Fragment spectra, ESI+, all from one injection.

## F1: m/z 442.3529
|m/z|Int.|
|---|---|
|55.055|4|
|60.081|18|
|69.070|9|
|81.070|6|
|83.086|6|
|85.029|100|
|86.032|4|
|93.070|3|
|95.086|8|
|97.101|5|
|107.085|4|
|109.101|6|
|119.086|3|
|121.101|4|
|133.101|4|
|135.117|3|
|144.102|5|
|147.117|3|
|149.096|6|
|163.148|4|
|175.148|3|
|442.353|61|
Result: Fragments are those of a acylcarnitine. Mass fits CAR 18:1;O, C25H47NO5, as [M+H]+. tR 4.6 min.
Peak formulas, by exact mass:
  m/z 442.353 C25H48NO5+ (precursor)
  m/z 149.096 C10H13O+
  m/z 144.102 C7H14NO2+
  m/z 109.101 C8H13+
  m/z 107.085 C8H11+
  m/z 97.101 C7H13+
  m/z 95.086 C7H11+
  m/z 85.029 C4H5O2+
  m/z 83.086 C6H11+
  m/z 81.070 C6H9+
  m/z 69.070 C5H9+
  m/z 60.081 C3H10N+

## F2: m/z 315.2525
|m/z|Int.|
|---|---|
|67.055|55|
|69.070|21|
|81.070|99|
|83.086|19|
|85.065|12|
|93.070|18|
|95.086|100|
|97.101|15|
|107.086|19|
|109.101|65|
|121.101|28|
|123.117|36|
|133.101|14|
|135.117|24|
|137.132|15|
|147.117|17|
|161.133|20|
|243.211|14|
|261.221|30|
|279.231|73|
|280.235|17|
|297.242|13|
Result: C18H35O4+; most likely C18H34O4 as [M+H]+. No structure assigned. (p = 0.80). tR 4.7 min.
Ranked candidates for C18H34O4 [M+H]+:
  18-hydroxy-(9,10)-epoxy-octadecanoate, O=C(O)CCCCCCCC1OC1CCCCCCCCO, p=0.10
  other, p=0.90
Peak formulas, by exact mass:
  m/z 297.242 C18H33O3+ (loss of H2O)
  m/z 279.231 C18H31O2+ (loss of 2 H2O)
  m/z 261.221 C18H29O+ (loss of 3 H2O)
  m/z 243.211 C18H27+ (loss of H8O4)
  m/z 161.133 C12H17+ (loss of C6H18O4)
  m/z 147.117 C11H15+ (loss of C7H20O4)
  m/z 137.132 C10H17+ (loss of C8H18O4)
  m/z 135.117 C10H15+ (loss of C8H20O4)
  m/z 123.117 C9H15+ (loss of C9H20O4)
  m/z 109.101 C8H13+
  m/z 107.086 C8H11+
  m/z 97.101 C7H13+
  m/z 95.086 C7H11+
  m/z 93.070 C7H9+
  m/z 85.065 C5H9O+
  m/z 83.086 C6H11+
  m/z 81.070 C6H9+
  m/z 69.070 C5H9+
  m/z 67.055 C5H7+

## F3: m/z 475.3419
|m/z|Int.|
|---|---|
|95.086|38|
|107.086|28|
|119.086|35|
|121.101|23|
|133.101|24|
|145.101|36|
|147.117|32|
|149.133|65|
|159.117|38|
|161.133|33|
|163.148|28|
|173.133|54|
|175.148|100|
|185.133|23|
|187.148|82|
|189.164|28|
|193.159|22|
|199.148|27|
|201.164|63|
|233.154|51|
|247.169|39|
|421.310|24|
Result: Level 3: related to the [M+H]+ ion of ilexgeninA, CC1CCC2(C(=O)O)CCC3(C)C(=CCC4C5(C)CCC(O)C(C)(C(=O)O)C5CCC43C)C2C1(C)O, with -CO (-27.9949 Da). So [M+H]+ of C29H46O5. Treat the relationship as a lead only. tR 4.7 min.
Peak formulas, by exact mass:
  m/z 421.310 C29H41O2+ (loss of 3 H2O)
  m/z 247.169 C16H23O2+
  m/z 201.164 C15H21+
  m/z 199.148 C15H19+
  m/z 193.159 C13H21O+
  m/z 189.164 C14H21+
  m/z 187.148 C14H19+
  m/z 185.133 C14H17+
  m/z 175.148 C13H19+
  m/z 173.133 C13H17+
  m/z 163.148 C12H19+
  m/z 161.133 C12H17+
  m/z 159.117 C12H15+
  m/z 149.133 C11H17+
  m/z 147.117 C11H15+
  m/z 145.101 C11H13+
  m/z 119.086 C9H11+
  m/z 107.086 C8H11+
  m/z 95.086 C7H11+

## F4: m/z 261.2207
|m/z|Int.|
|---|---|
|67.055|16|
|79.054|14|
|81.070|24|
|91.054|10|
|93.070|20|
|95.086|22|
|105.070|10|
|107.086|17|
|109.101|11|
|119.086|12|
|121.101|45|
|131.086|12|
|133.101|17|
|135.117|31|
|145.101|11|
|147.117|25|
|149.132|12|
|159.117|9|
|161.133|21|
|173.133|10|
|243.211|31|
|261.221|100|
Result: Ion formula C18H29O+; adduct and structure open. Class: Fatty Acyls. (p = 1.00). tR 4.7 min.
Peak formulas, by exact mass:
  m/z 261.221 C18H29O+ (precursor)
  m/z 243.211 C18H27+ (loss of H2O)
  m/z 173.133 C13H17+ (loss of C5H12O)
  m/z 161.133 C12H17+ (loss of C6H12O)
  m/z 159.117 C12H15+ (loss of C6H14O)
  m/z 149.132 C11H17+ (loss of C7H12O)
  m/z 147.117 C11H15+ (loss of C7H14O)
  m/z 145.101 C11H13+ (loss of C7H16O)
  m/z 135.117 C10H15+ (loss of C8H14O)
  m/z 131.086 C10H11+ (loss of C8H18O)
  m/z 119.086 C9H11+ (loss of C9H18O)
  m/z 109.101 C8H13+ (loss of C10H16O)
  m/z 107.086 C8H11+ (loss of C10H18O)
  m/z 105.070 C8H9+ (loss of C10H20O)
  m/z 95.086 C7H11+ (loss of C11H18O)
  m/z 93.070 C7H9+ (loss of C11H20O)
  m/z 91.054 C7H7+ (loss of C11H22O)
  m/z 81.070 C6H9+ (loss of C12H20O)
  m/z 79.054 C6H7+ (loss of C12H22O)
  m/z 67.055 C5H7+ (loss of C13H22O)

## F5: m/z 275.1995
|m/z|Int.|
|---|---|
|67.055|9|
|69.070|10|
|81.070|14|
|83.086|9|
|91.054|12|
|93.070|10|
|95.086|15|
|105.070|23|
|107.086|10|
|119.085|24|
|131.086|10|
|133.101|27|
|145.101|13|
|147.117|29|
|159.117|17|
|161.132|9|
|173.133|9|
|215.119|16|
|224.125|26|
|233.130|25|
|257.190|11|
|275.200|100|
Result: Ion formula C18H27O2+; adduct and structure open. (p = 1.00). tR 4.6 min.
Peak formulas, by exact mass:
  m/z 275.200 C18H27O2+ (precursor)
  m/z 257.190 C18H25O+ (loss of H2O)
  m/z 173.133 C13H17+ (loss of C5H10O2)
  m/z 161.132 C12H17+ (loss of C6H10O2)
  m/z 159.117 C12H15+ (loss of C6H12O2)
  m/z 147.117 C11H15+ (loss of C7H12O2)
  m/z 145.101 C11H13+ (loss of C7H14O2)
  m/z 131.086 C10H11+ (loss of C8H16O2)
  m/z 119.085 C9H11+ (loss of C9H16O2)
  m/z 107.086 C8H11+ (loss of C10H16O2)
  m/z 105.070 C8H9+ (loss of C10H18O2)
  m/z 95.086 C7H11+ (loss of C11H16O2)
  m/z 93.070 C7H9+ (loss of C11H18O2)
  m/z 91.054 C7H7+ (loss of C11H20O2)
  m/z 83.086 C6H11+ (loss of C12H16O2)
  m/z 81.070 C6H9+ (loss of C12H18O2)
  m/z 69.070 C5H9+
  m/z 67.055 C5H7+

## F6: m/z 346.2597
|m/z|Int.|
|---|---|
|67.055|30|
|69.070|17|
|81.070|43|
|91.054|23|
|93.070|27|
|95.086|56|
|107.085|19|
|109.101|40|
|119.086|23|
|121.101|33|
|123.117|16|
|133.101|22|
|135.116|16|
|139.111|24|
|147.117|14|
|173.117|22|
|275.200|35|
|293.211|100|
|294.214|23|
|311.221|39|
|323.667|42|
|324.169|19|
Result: C18H36NO5+; most likely C18H32O5 as [M+NH4]+. No structure assigned. (p = 0.94). tR 4.6 min.
Peak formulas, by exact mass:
  m/z 311.221 C18H31O4+ (loss of H2O + NH3)
  m/z 293.211 C18H29O3+ (loss of 2 H2O + NH3)
  m/z 275.200 C18H27O2+ (loss of H9NO3)
  m/z 173.117 C9H17O3+ (loss of C9H19NO2)
  m/z 147.117 C11H15+ (loss of C7H21NO5)
  m/z 139.111 C9H15O+
  m/z 135.116 C10H15+
  m/z 123.117 C9H15+
  m/z 119.086 C9H11+
  m/z 109.101 C8H13+
  m/z 107.085 C8H11+
  m/z 95.086 C7H11+
  m/z 93.070 C7H9+
  m/z 91.054 C7H7+
  m/z 81.070 C6H9+
  m/z 69.070 C5H9+
  m/z 67.055 C5H7+

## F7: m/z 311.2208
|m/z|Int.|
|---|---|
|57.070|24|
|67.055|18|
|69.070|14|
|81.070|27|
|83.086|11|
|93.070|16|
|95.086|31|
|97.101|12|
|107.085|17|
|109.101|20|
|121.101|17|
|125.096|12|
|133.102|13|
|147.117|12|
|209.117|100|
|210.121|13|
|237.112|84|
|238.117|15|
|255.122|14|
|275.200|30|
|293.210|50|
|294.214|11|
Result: Ion formula C18H31O4+; adduct and structure open. (p = 1.00). tR 4.6 min.
Peak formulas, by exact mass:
  m/z 293.210 C18H29O3+ (loss of H2O)
  m/z 275.200 C18H27O2+ (loss of 2 H2O)
  m/z 209.117 C12H17O3+ (loss of C6H14O)
  m/z 147.117 C11H15+ (loss of C7H16O4)
  m/z 125.096 C8H13O+ (loss of C10H18O3)
  m/z 109.101 C8H13+
  m/z 107.085 C8H11+
  m/z 97.101 C7H13+
  m/z 95.086 C7H11+
  m/z 93.070 C7H9+
  m/z 83.086 C6H11+
  m/z 81.070 C6H9+
  m/z 69.070 C5H9+
  m/z 67.055 C5H7+
  m/z 57.070 C4H9+

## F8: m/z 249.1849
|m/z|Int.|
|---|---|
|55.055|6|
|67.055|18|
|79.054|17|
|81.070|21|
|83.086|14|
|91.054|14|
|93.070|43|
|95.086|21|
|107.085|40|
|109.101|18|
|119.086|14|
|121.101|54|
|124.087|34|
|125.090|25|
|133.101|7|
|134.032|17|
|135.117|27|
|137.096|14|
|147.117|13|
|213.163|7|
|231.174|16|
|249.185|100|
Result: Ion formula C16H25O2+; adduct and structure open. (p = 1.00). tR 4.6 min.
Peak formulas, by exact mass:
  m/z 249.185 C16H25O2+ (precursor)
  m/z 231.174 C16H23O+ (loss of H2O)
  m/z 213.163 C16H21+ (loss of 2 H2O)
  m/z 147.117 C11H15+ (loss of C5H10O2)
  m/z 137.096 C9H13O+ (loss of C7H12O)
  m/z 135.117 C10H15+ (loss of C6H10O2)
  m/z 119.086 C9H11+ (loss of C7H14O2)
  m/z 109.101 C8H13+ (loss of C8H12O2)
  m/z 107.085 C8H11+ (loss of C8H14O2)
  m/z 95.086 C7H11+ (loss of C9H14O2)
  m/z 93.070 C7H9+ (loss of C9H16O2)
  m/z 91.054 C7H7+ (loss of C9H18O2)
  m/z 83.086 C6H11+ (loss of C10H14O2)
  m/z 81.070 C6H9+ (loss of C10H16O2)
  m/z 79.054 C6H7+ (loss of C10H18O2)
  m/z 67.055 C5H7+ (loss of C11H18O2)
  m/z 55.055 C4H7+ (loss of C12H18O2)

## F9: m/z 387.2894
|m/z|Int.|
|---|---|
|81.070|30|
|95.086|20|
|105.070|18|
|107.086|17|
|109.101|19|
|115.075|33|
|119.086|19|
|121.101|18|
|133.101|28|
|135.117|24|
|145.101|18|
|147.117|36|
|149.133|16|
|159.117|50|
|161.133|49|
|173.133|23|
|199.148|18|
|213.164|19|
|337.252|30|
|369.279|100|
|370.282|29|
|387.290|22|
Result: Ion formula C25H39O3+; adduct and structure open. Class: Steroids and steroid derivatives. (p = 1.00). tR 4.6 min.
Peak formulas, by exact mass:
  m/z 387.290 C25H39O3+ (precursor)
  m/z 369.279 C25H37O2+ (loss of H2O)
  m/z 337.252 C24H33O+ (loss of CH6O2)
  m/z 213.164 C16H21+ (loss of C9H18O3)
  m/z 199.148 C15H19+ (loss of C10H20O3)
  m/z 173.133 C13H17+
  m/z 161.133 C12H17+
  m/z 159.117 C12H15+
  m/z 149.133 C11H17+
  m/z 147.117 C11H15+
  m/z 145.101 C11H13+
  m/z 135.117 C10H15+
  m/z 119.086 C9H11+
  m/z 115.075 C6H11O2+
  m/z 109.101 C8H13+
  m/z 107.086 C8H11+
  m/z 105.070 C8H9+
  m/z 95.086 C7H11+
  m/z 81.070 C6H9+

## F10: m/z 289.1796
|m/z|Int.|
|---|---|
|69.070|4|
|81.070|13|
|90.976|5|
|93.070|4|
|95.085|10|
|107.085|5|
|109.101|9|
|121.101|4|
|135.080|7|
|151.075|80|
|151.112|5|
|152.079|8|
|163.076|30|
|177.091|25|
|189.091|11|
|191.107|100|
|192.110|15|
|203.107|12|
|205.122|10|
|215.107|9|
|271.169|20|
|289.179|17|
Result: Ion formula C18H25O3+; adduct and structure open. (p = 0.99). tR 4.6 min.
Peak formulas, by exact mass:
  m/z 289.179 C18H25O3+ (precursor)
  m/z 271.169 C18H23O2+ (loss of H2O)
  m/z 215.107 C14H15O2+ (loss of C4H10O)
  m/z 205.122 C13H17O2+ (loss of C5H8O)
  m/z 203.107 C13H15O2+ (loss of C5H10O)
  m/z 191.107 C12H15O2+ (loss of C6H10O)
  m/z 189.091 C12H13O2+ (loss of C6H12O)
  m/z 177.091 C11H13O2+ (loss of C7H12O)
  m/z 163.076 C10H11O2+ (loss of C8H14O)
  m/z 151.112 C10H15O+ (loss of C8H10O2)
  m/z 151.075 C9H11O2+ (loss of C9H14O)
  m/z 135.080 C9H11O+ (loss of C9H14O2)
  m/z 109.101 C8H13+ (loss of C10H12O3)
  m/z 107.085 C8H11+ (loss of C10H14O3)
  m/z 95.085 C7H11+ (loss of C11H14O3)
  m/z 93.070 C7H9+ (loss of C11H16O3)
  m/z 81.070 C6H9+
  m/z 69.070 C5H9+

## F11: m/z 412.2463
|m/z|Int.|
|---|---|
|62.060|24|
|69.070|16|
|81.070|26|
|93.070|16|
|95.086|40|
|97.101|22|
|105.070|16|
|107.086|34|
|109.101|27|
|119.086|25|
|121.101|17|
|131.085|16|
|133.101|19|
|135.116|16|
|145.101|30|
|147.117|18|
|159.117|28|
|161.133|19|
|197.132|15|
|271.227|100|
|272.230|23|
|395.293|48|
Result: lysophosphatidylethanolamine; LPE 13:0; C18H38NO7P; [M+H]+. tR 4.6 min.
Peak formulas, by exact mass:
  m/z 271.227 C16H31O3+ (loss of C2H8NO4P)
  m/z 197.132 C15H17+
  m/z 161.133 C12H17+
  m/z 159.117 C12H15+
  m/z 147.117 C11H15+
  m/z 145.101 C11H13+
  m/z 135.116 C10H15+
  m/z 131.085 C10H11+
  m/z 119.086 C9H11+
  m/z 109.101 C8H13+
  m/z 107.086 C8H11+
  m/z 105.070 C8H9+
  m/z 97.101 C7H13+
  m/z 95.086 C7H11+
  m/z 93.070 C7H9+
  m/z 81.070 C6H9+
  m/z 69.070 C5H9+
  m/z 62.060 C2H8NO+

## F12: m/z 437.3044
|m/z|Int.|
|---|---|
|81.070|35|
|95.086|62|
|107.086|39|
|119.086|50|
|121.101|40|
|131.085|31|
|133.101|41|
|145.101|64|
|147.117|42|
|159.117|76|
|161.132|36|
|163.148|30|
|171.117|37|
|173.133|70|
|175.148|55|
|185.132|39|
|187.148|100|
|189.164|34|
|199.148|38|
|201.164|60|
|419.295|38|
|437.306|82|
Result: Ion formula C29H41O3+; adduct and structure open. (p = 1.00). tR 4.7 min.
Peak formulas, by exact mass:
  m/z 437.306 C29H41O3+ (precursor)
  m/z 419.295 C29H39O2+ (loss of H2O)
  m/z 201.164 C15H21+
  m/z 199.148 C15H19+
  m/z 189.164 C14H21+
  m/z 187.148 C14H19+
  m/z 185.132 C14H17+
  m/z 175.148 C13H19+
  m/z 173.133 C13H17+
  m/z 171.117 C13H15+
  m/z 163.148 C12H19+
  m/z 161.132 C12H17+
  m/z 159.117 C12H15+
  m/z 147.117 C11H15+
  m/z 145.101 C11H13+
  m/z 131.085 C10H11+
  m/z 119.086 C9H11+
  m/z 107.086 C8H11+
  m/z 95.086 C7H11+
  m/z 81.070 C6H9+

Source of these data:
Source: Mus musculus
Acquired on: Q Exactive
Preparation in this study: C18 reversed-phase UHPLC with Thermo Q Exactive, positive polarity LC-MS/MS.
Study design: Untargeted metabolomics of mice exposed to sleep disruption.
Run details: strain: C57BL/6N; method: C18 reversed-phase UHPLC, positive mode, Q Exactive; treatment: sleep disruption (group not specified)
Dataset: ONR MouseStudy
Tags: Sleep disruption
